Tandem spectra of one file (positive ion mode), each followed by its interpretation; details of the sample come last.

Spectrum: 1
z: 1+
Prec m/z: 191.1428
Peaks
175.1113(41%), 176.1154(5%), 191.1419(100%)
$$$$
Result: Composition C13H19O+; not identified further. Retention time: 7.4 min.
Peak assignments: 191.1419 = C13H19O+ (precursor); 175.1113 = C12H15O+ (loss of CH4)

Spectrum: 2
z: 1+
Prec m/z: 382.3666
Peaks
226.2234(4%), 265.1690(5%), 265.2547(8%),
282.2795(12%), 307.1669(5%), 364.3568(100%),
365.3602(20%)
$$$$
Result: Composition C24H48NO2+; not identified further. Retention time: 7.9 min.
Peak assignments: 364.3568 = C24H46NO+ (loss of H2O); 282.2795 = C18H36NO+

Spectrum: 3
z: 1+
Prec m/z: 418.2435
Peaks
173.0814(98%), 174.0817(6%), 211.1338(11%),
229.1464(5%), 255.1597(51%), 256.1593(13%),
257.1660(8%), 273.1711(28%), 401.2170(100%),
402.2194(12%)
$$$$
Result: Composition C20H36NO8+; not identified further. Retention time: 5.9 min.
Peak assignments: 401.2170 = C20H33O8+ (loss of NH3); 273.1711 = C17H23NO2+•; 255.1597 = C14H23O4+; 173.0814 = C8H13O4+

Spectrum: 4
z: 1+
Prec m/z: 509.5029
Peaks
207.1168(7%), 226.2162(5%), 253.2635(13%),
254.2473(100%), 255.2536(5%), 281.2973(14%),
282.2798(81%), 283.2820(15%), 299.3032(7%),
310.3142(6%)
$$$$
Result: C32H65N2O2+; most likely C32H64N2O2 as [M+H]+. No structure assigned. Retention time: 10.6 min.
Candidates for C32H64N2O2 [M+H]+, with the chance of each: N-[2-(tetradecanoylamino)ethyl]hexadecanamide, CCCCCCCCCCCCCCCC(=O)NCCNC(=O)CCCCCCCCCCCCC (50%); other (50%)
Peak assignments: 282.2798 = C18H36NO+; 254.2473 = C16H32NO+; 253.2635 = C16H33N2+; 226.2162 = C14H28NO+

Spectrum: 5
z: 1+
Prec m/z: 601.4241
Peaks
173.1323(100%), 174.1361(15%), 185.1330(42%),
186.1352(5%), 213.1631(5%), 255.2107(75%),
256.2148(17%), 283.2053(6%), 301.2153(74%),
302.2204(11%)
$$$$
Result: Composition C40H57O4+; not identified further. Retention time: 7.2 min.
Peak assignments: 301.2153 = C20H29O2+; 283.2053 = C20H27O+; 255.2107 = C19H27+; 213.1631 = C16H21+; 185.1330 = C14H17+; 173.1323 = C13H17+

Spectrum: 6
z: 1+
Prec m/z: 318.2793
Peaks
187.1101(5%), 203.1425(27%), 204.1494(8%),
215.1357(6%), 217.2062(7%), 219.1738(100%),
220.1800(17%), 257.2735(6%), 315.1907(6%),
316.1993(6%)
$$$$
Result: Composition C21H36NO+; not identified further. Retention time: 5.4 min.
Peak assignments: 219.1738 = C15H23O+ (loss of C6H13N); 203.1425 = C14H19O+

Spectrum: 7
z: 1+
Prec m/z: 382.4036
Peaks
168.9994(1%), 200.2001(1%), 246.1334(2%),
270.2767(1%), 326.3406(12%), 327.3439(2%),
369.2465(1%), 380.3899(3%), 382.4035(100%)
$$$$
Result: C25H52NO+; most likely C25H51NO as [M+H]+. No structure assigned. Retention time: 10.4 min.
Peak assignments: 382.4035 = C25H52NO+ (precursor); 326.3406 = C21H44NO+ (loss of C4H8); 200.2001 = C12H26NO+

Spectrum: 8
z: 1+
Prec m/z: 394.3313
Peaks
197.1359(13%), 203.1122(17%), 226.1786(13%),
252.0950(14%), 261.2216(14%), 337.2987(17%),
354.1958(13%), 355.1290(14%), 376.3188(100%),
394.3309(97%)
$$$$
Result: Composition C24H44NO3+; not identified further. Retention time: 6.0 min.
Peak assignments: 394.3309 = C24H44NO3+ (precursor); 376.3188 = C24H42NO2+ (loss of H2O); 261.2216 = C18H29O+

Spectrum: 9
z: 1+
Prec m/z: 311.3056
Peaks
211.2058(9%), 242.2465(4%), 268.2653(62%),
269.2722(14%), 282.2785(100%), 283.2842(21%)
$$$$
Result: Composition C19H39N2O+; not identified further. Another ion of the same compound would help confirm this. Retention time: 6.1 min.
Peak assignments: 282.2785 = C18H36NO+ (loss of CH3N); 242.2465 = C15H32NO+ (loss of C4H7N); 211.2058 = C14H27O+

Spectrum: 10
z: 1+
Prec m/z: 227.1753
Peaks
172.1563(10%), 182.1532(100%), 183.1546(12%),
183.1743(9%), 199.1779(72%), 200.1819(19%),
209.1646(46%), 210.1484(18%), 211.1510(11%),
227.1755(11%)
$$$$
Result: C12H23N2O2+; most likely C12H22N2O2 as [M+H]+. No structure assigned. Retention time: 3.3 min.
Candidates for C12H22N2O2 [M+H]+, with the chance of each: 1,4-diazacyclotetradecane-2,3-dione, O=C1NCCCCCCCCCCNC1=O (15%); Cyclo(L-leucyl-leucyl), CC(C)CC1NC(=O)C(CC(C)C)NC1=O (8%); Cyclo-(Leu-Ile), CCC(C)C1N=C(O)C(CC(C)C)N=C1O (3%); 3-pentyl-6-propan-2-ylpiperazine-2,5-dione, CCCCCC1NC(=O)C(C(C)C)NC1=O (3%); other (71%)
Peak assignments: 227.1755 = C12H23N2O2+ (precursor); 210.1484 = C12H20NO2+ (loss of NH3); 209.1646 = C12H21N2O+ (loss of H2O); 182.1532 = C11H20NO+ (loss of CH3NO)

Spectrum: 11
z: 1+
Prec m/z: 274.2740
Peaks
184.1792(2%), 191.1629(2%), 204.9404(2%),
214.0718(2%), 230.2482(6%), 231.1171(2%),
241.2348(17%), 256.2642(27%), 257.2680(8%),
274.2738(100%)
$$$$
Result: Composition C16H36NO2+; not identified further. Retention time: 5.3 min.
Peak assignments: 274.2738 = C16H36NO2+ (precursor); 256.2642 = C16H34NO+ (loss of H2O); 230.2482 = C14H32NO+ (loss of C2H4O)

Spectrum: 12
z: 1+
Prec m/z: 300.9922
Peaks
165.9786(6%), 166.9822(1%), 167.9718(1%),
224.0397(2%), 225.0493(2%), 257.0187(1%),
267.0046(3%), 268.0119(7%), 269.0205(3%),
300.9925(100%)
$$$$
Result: C14H9N2S3+; most likely C14H8N2S3 as [M+H]+. No structure assigned. Class: Benzothiazoles. Retention time: 6.9 min.
Candidates for C14H8N2S3 [M+H]+, with the chance of each: 1-isothiocyanato-4-(4-isothiocyanatophenyl)sulfanylbenzene, S=C=Nc1ccc(Sc2ccc(N=C=S)cc2)cc1 (4%); 2-(1,3-benzothiazol-2-ylsulfanyl)-1,3-benzothiazole, c1ccc2sc(Sc3nc4ccccc4s3)nc2c1 (3%); 1-isothiocyanato-2-(2-isothiocyanatophenyl)sulfanylbenzene, S=C=Nc1ccccc1Sc1ccccc1N=C=S (3%); 3-(1,3-benzothiazol-2-yl)-1,3-benzothiazole-2-thione, S=c1sc2ccccc2n1-c1nc2ccccc2s1 (3%); 2-(4-isothiocyanatophenyl)sulfanyl-1,3-benzothiazole, S=C=Nc1ccc(Sc2nc3ccccc3s2)cc1 (3%); other (84%)
Peak assignments: 300.9925 = C14H9N2S3+ (precursor); 269.0205 = C14H9N2S2+ (loss of S); 268.0119 = C14H8N2S2+•; 257.0187 = C13H9N2S2+ (loss of CS); 224.0397 = C13H8N2S+•; 165.9786 = C7H4NS2+

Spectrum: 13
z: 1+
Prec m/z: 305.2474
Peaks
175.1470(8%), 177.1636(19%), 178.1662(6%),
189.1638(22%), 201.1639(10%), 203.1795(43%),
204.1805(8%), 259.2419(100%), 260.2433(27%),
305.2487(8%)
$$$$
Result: C20H33O2+; most likely C20H32O2 as [M+H]+. No structure assigned. Retention time: 8.1 min.
Candidates for C20H32O2 [M+H]+, with the chance of each: 8(14)-Abietenic acid, CC(C)C1C=C2CCC3C(C)(C(=O)O)CCCC3(C)C2CC1 (31%); Dihydroisopimaric acid, CCC1(C)CCC2C(=CCC3C(C)(C(=O)O)CCCC23C)C1 (9%); C=CC(C)CCC1(C)C(C)CCC2C3(C)CCCC21OC3=O (3%); other (57%)
Peak assignments: 305.2487 = C20H33O2+ (precursor); 259.2419 = C19H31+ (loss of CH2O2); 203.1795 = C15H23+; 201.1639 = C15H21+; 189.1638 = C14H21+; 177.1636 = C13H21+; 175.1470 = C13H19+

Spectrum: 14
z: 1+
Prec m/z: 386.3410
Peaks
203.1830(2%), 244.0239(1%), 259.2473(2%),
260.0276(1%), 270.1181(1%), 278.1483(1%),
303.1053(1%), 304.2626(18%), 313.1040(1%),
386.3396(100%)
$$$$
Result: Composition C26H44NO+; not identified further. Retention time: 9.0 min.
Candidates for C26H43NO [M+H]+, with the chance of each: C=C1CCC2C(CC)(CCC3C(C)(C(=O)NC4CCCCC4)CCCC23C)C1 (13%); C=CC1(C)CCC2C(CCC3C(C)(C(=O)NC4CCCCC4)CCCC23C)C1 (9%); CC1CCC2C(CCC3C2CCC2(C)C(C(=O)NC4CCCCC4)CCC32)C1 (4%); other (74%)
Peak assignments: 386.3396 = C26H44NO+ (precursor); 304.2626 = C20H34NO+ (loss of C6H10)

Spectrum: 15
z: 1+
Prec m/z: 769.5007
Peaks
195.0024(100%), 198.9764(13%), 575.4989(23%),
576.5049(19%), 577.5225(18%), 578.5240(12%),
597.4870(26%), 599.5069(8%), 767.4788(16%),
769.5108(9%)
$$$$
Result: C40H75NaO10P+; most likely C40H75O10P as [M+Na]+. No structure assigned. Class: Glycerophospholipids. Retention time: 12.1 min.
Peak assignments: 575.4989 = C35H68NaO4+; 198.9764 = C5H5NaO5P+; 195.0024 = C3H9NaO6P+

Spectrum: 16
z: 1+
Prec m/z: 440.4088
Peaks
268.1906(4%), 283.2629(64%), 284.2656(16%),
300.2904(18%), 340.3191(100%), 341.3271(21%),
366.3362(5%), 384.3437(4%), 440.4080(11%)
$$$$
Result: C27H54NO3+; most likely C27H53NO3 as [M+H]+. No structure assigned. Class: Fatty Acyls. Retention time: 7.4 min.
Candidates for C27H53NO3 [M+H]+, with the chance of each: CCCCCCCCCCCCCCCC(=O)OCCN1C(C)(C)CC(O)CC1(C)C (in silico) (21%); other (79%)
Peak assignments: 440.4080 = C27H54NO3+ (precursor); 366.3362 = C23H44NO2+ (loss of C4H10O); 340.3191 = C21H42NO2+; 300.2904 = C18H38NO2+; 283.2629 = C18H35O2+

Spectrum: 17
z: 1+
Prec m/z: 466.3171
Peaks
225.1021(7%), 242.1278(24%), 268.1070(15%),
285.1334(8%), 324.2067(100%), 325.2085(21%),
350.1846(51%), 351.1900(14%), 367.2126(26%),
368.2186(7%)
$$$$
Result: Composition C27H40N5O2+; not identified further. Another ion of the same compound would help confirm this. Retention time: 6.3 min.
Peak assignments: 367.2126 = C21H27N4O2+ (loss of C6H13N); 350.1846 = C21H24N3O2+; 324.2067 = C20H26N3O+; 285.1334 = C15H17N4O2+; 268.1070 = C15H14N3O2+; 242.1278 = C14H16N3O+; 225.1021 = C14H13N2O+

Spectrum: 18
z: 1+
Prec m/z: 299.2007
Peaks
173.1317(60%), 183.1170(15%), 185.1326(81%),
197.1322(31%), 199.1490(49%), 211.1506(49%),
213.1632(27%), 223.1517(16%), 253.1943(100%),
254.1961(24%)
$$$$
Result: Composition C20H27O2+; not identified further. Retention time: 7.2 min.
Peak assignments: 253.1943 = C19H25+ (loss of CH2O2); 213.1632 = C16H21+ (loss of C4H6O2); 197.1322 = C15H17+; 185.1326 = C14H17+; 183.1170 = C14H15+; 173.1317 = C13H17+

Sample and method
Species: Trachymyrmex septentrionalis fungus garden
Instrument: maXis
Method: C18 reversed phase, ESI, maXis Q-TOF
Material: fungus garden
Extract: dichloromethane/methanol
Dataset: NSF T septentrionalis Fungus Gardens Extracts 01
